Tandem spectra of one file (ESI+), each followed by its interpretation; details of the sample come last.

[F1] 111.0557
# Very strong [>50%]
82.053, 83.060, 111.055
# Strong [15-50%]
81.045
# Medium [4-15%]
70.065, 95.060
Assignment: Ion C5H7N2O+, likely [M+H]+ of C5H6N2O; structure open. Likely class: Azoles. Confidence 0.99. Eluted at 6.0 min.
Assigned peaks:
  81.045 C4H5N2+ loss of CH2O
  83.060 C4H7N2+ loss of CO
  111.055 C5H7N2O+ (precursor)
Structure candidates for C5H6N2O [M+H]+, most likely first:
  Imidazole-4-acetaldehyde, O=CCc1c[nH]cn1, p=49%
  something else, p=51%

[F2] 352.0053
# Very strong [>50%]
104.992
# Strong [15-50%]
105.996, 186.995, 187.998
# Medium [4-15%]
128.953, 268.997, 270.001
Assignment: Not annotated. Eluted at 5.9 min.

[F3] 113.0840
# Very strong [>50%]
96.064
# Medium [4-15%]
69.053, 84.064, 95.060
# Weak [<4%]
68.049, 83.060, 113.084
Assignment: No annotation. Eluted at 6.1 min.

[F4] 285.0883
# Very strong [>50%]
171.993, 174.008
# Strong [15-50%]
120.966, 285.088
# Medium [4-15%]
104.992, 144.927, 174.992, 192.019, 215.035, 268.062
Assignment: Not annotated. Eluted at 6.1 min.

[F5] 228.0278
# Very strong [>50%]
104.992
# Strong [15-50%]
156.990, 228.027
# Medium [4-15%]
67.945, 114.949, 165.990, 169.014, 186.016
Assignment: Unknown. Eluted at 6.1 min.

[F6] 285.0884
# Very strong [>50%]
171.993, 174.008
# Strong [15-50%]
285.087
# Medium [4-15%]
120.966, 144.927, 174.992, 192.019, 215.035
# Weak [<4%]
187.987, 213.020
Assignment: No annotation. Eluted at 6.1 min.

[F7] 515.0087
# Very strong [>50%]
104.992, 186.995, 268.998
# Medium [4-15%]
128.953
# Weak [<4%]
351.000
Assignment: Unassigned. Eluted at 5.8 min.

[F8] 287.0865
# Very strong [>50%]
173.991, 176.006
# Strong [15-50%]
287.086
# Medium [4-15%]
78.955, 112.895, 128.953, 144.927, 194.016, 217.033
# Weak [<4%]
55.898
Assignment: Not annotated. Eluted at 6.0 min.

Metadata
Acquired on: Thermo Fusion
Material: metabolite standards
Method: positive ion mode
Run type: standard
Dataset: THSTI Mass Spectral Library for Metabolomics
